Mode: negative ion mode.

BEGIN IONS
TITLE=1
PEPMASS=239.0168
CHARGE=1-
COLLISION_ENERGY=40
64.952 88 HS2-
71.991 46 C2H2NS-
74.007 534 C2H4NS-
78.959 122
85.066 68
86.025 93 C3H4NO2-
91.022 33
116.929 59
117.996 42 C3H4NO2S-
120.012 999 C3H6NO2S-
124.008 65
126.093 186
151.985 135 C3H6NO2S2- (loss of C3H5NO2)
156.936 43
160.892 54
196.894 38
220.860 30
223.029 240
239.017 50 C6H11N2O4S2- precursor
END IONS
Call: Tentative: Cystine (C6H12N2O4S2, [M-H]-), NC(CSSCC(N)C(=O)O)C(=O)O, or a close isomer. (Organic acids and derivatives / Carboxylic acids and derivatives). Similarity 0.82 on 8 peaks. Observed at 603 s.

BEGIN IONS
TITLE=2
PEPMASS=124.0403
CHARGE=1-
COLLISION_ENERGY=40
52.019 102 C3H2N- (loss of C3H4O2)
58.901 94
66.034 100 C4H4N- (loss of C2H2O2)
79.957 200
94.030 203 C5H4NO- (loss of CH2O)
96.045 143 C5H6NO- (loss of CO)
124.040 999 C6H6NO2- precursor
END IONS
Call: The ion is C6H6NO2-. May be an in-source fragment. Confidence 1.00. Observed at 589 s.

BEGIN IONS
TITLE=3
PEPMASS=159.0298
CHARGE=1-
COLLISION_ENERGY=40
59.014 999 C2H3O2-
62.964 615
87.045 131 C4H7O2- (loss of C2O3)
97.030 45 C5H5O2- (loss of CH2O3)
115.040 372 C5H7O3- (loss of CO2)
116.928 38
140.941 192
159.030 154 C6H7O5- precursor
END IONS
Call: The ion is C6H7O5-. Likely class: Keto acids and derivatives. Confidence 0.99. Observed at 572 s.

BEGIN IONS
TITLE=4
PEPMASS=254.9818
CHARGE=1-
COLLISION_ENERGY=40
59.014 56 C2H3O2-
61.988 31
62.964 43
71.014 99 C3H3O2-
78.959 113
80.916 31
80.975 386
87.009 154 C3H3O3-
96.960 33
99.008 37
112.988 49 C4HO4-
115.004 385 C4H3O4-
115.067 33
124.007 50
158.952 64
175.025 999 C6H7O6- (loss of SO3)
218.918 39
225.130 33
229.011 33
236.862 47
236.930 46
254.982 354 C6H7O9S- precursor
END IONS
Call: Likely formula C6H8O9S ([M-H]-, ion C6H7O9S-). Confidence 0.94. Observed at 569 s.
Structure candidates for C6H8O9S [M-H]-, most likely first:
  ascorbic acid 2-sulfate, O=C1OC(C(O)CO)C(O)=C1OS(=O)(=O)O, p=16%
  Ascorbic acid 3-sulfate, O=C1OC(C(O)CO)C(OS(=O)(=O)O)=C1O, p=13%
  something else, p=71%

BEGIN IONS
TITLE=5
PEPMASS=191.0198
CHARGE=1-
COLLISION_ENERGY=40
57.034 176 C3H5O-
71.014 123 C3H3O2-
78.959 263
85.030 340 C4H5O2-
87.009 999 C3H3O3-
96.969 244
99.926 837
111.009 967 C5H3O3- (loss of CH4O4)
126.126 145
142.990 129
147.030 170 C5H7O5- (loss of CO2)
191.019 202 C6H7O7- precursor
END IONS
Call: The ion is C6H7O7-. Likely class: Carboxylic acids and derivatives. Confidence 1.00. Observed at 583 s.

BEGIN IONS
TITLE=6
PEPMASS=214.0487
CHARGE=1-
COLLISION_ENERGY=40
78.959 999 O3P-
140.012 738 C2H7NO4P- (loss of C3H6O2)
152.996 212 C3H6O5P- (loss of C2H7NO)
181.901 41
197.857 59
214.049 699 C5H13NO6P- precursor
END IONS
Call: The ion is C5H13NO6P-. Likely class: Glycerophospholipids. Confidence 1.00. Observed at 569 s.

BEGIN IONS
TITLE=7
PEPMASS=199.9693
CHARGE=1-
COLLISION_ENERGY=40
74.007 594 C2H4NS-
78.959 38
80.965 999 HO3S-
99.926 82
112.937 168 HO3S2- (loss of C3H5NO2)
120.004 36
120.012 228 C3H6NO2S- (loss of SO3)
136.007 574 C3H6NO3S- (loss of O2S)
199.970 408 C3H6NO5S2- precursor
END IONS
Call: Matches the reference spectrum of Cysteine-S-sulfate. Formula C3H7NO5S2, ion [M-H]-, structure NC(CSS(=O)(=O)O)C(=O)O. Compound class: Organic acids and derivatives / Carboxylic acids and derivatives. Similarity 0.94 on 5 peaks. Observed at 602 s.

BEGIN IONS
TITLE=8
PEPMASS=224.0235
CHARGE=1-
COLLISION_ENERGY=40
79.957 146
81.046 41
88.040 30
93.045 48
110.072 571
124.007 999 C2H6NO3S-
125.012 472
137.036 47
154.062 511
163.099 50
181.110 35
END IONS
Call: Likely formula C6H11NO6S ([M-H]-, ion C6H10NO6S-). Confidence 0.94. Observed at 572 s.
Structure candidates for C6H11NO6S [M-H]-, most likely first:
  succinoyltaurine, O=C(O)CCC(=O)NCCS(=O)(=O)O, p=41%
  something else, p=59%

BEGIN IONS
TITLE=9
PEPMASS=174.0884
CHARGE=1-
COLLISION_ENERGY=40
58.030 229 C2H4NO-
59.014 97 C2H3O2-
71.014 46
74.025 46
78.959 129
88.040 633 C3H6NO2- (loss of C3H6N2O)
100.933 65
112.040 77
114.020 104 C4H4NO3- (loss of C2H8N2)
115.004 87
115.921 109
130.051 167 C5H8NO3- (loss of CH4N2)
131.083 999 C5H11N2O2- (loss of HNCO)
155.947 78
156.030 73
156.946 271
END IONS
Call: [M-H]- of C6H13N3O3. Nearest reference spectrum Citrulline, NC(=O)NCCCC(N)C(=O)O; the fit is partial, so an isomer is as likely. Belongs to Organic acids and derivatives > Carboxylic acids and derivatives. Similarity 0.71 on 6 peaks. Observed at 570 s.

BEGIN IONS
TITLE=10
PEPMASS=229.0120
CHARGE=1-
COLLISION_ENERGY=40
78.959 999 O3P-
93.935 32
94.014 30
96.970 231 H2O4P-
99.926 74
100.934 43
115.921 57
116.929 109
138.980 81 C2H4O5P- (loss of C3H6O3)
211.002 125 C5H8O7P- (loss of H2O)
225.269 30
229.013 86 C5H10O8P- precursor
END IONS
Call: The ion is C5H10O8P-. Confidence 1.00. Observed at 587 s.

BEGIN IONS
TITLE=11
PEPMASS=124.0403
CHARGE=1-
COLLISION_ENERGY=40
79.957 307
94.030 339 C5H4NO- (loss of CH2O)
96.045 310 C5H6NO- (loss of CO)
124.040 999 C6H6NO2- precursor
END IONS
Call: Likely formula C6H7NO2 ([M-H]-, ion C6H6NO2-). Confidence 0.96. Observed at 578 s.
Structure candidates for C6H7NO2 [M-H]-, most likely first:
  5-(hydroxymethyl)-1H-pyrrole-2-carbaldehyde, O=Cc1ccc(CO)[nH]1, p=26%
  4-(hydroxymethyl)-1H-pyrrole-2-carbaldehyde, O=Cc1cc(CO)c[nH]1, p=21%
  3-(hydroxymethyl)-1H-pyrrole-2-carbaldehyde, O=Cc1[nH]ccc1CO, p=5%
  something else, p=48%

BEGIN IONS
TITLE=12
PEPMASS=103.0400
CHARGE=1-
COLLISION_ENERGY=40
57.034 208 C3H5O- (loss of CH2O2)
59.014 999 C2H3O2- (loss of C2H4O)
59.054 157
END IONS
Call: The ion is C4H7O3-. Confidence 1.00. Observed at 581 s.

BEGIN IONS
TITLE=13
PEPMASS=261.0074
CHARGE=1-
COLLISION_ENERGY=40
72.993 82 C2HO3-
78.959 74
79.957 87
93.035 357 C6H5O-
99.926 42
115.921 59
116.928 289
119.050 271 C8H7O-
122.037 72
135.045 194 C8H7O2-
137.024 199 C7H5O3-
137.061 354 C8H9O2-
139.113 35
163.040 254 C9H7O3- (loss of H2O4S)
181.051 909 C9H9O4- (loss of SO3)
199.007 91 C8H7O4S- (loss of CH2O3)
216.911 53
242.865 47
261.007 999 C9H9O7S- precursor
END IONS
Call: The ion is C9H9O7S-. Confidence 1.00. Observed at 580 s.

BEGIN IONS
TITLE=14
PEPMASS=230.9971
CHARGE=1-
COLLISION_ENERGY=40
71.014 32
95.952 47
106.043 33
107.050 356 C7H7O-
115.004 128 C4H3O4-
133.014 354 C4H5O5- (loss of C4H2OS)
151.040 999 C8H7O3- (loss of SO3)
230.997 618 C8H7O6S- precursor
END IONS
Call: Likely formula C8H8O6S ([M-H]-, ion C8H7O6S-). Likely class: Organic sulfuric acids and derivatives. Confidence 0.99. Observed at 609 s.

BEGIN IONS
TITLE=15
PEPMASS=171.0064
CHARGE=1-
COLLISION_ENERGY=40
78.959 999 O3P- (loss of C3H8O3)
96.960 121
96.970 67 H2O4P- (loss of C3H6O2)
127.077 37
171.008 75 C3H8O6P- precursor
END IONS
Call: Likely formula C3H9O6P ([M-H]-, ion C3H8O6P-). Confidence 0.96. Observed at 567 s.
Structure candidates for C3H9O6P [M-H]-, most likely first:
  Glycerol 3-phosphate, O=P(O)(O)OCC(O)CO, p=27%
  Glycerol 2-phosphate, O=P(O)(O)OC(CO)CO, p=23%
  something else, p=50%

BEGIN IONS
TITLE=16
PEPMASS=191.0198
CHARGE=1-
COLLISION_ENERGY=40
56.955 45
57.034 120 C3H5O-
59.014 94 C2H3O2-
71.014 143 C3H3O2-
85.030 120 C4H5O2-
87.009 999 C3H3O3-
99.009 70 C4H3O3- (loss of C2H4O4)
99.926 224
101.025 82 C4H5O3- (loss of C2H2O4)
111.009 457 C5H3O3- (loss of CH4O4)
181.877 60
191.020 58 C6H7O7- precursor
END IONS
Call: Likely formula C6H8O7 ([M-H]-, ion C6H7O7-). Confidence 0.95. Observed at 568 s.
Structure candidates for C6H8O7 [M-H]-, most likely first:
  O=C(O)C(=O)C(=O)C(O)C(O)CO, p=38%
  something else, p=62%

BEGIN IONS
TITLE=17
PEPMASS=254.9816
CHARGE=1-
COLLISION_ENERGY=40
59.014 86 C2H3O2-
71.014 122 C3H3O2-
78.959 53
80.974 34
87.009 173 C3H3O3-
96.960 34
115.004 372 C4H3O4-
124.008 40
126.003 103
175.025 999 C6H7O6- (loss of SO3)
236.863 70
254.982 433 C6H7O9S- precursor
END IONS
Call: Likely formula C6H8O9S ([M-H]-, ion C6H7O9S-). Confidence 0.98. Observed at 580 s.
Structure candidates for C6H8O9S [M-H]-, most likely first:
  ascorbic acid 2-sulfate, O=C1OC(C(O)CO)C(O)=C1OS(=O)(=O)O, p=17%
  Ascorbic acid 3-sulfate, O=C1OC(C(O)CO)C(OS(=O)(=O)O)=C1O, p=13%
  something else, p=70%

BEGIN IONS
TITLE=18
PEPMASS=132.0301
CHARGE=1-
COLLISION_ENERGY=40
71.968 229
88.041 999 C3H6NO2- (loss of CO2)
115.004 412 C4H3O4- (loss of NH3)
132.030 422 C4H6NO4- precursor
END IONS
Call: The ion is C4H6NO4-. Confidence 1.00. Observed at 567 s.

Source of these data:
Mass spectrometer: Thermo Q Exactive HF-X Orbitrap
Study design: Mice were infected intraperitoneally with Escherichia coli and serum was collected 48 hours later to study changes in microbial metabolites. Infected mice are compared with uninfected controls by non-targeted metabolomics.
Preparation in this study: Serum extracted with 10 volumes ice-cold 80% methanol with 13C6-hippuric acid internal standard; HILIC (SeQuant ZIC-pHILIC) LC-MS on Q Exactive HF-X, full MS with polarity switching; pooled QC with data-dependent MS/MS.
Method: negative ion data-dependent MS/MS
Run type: pooled QC
Sample: material: Blood (serum); chromatography: HILIC; SeQuant ZIC- pHILIC (150 x 2.1mm,5um)
Title: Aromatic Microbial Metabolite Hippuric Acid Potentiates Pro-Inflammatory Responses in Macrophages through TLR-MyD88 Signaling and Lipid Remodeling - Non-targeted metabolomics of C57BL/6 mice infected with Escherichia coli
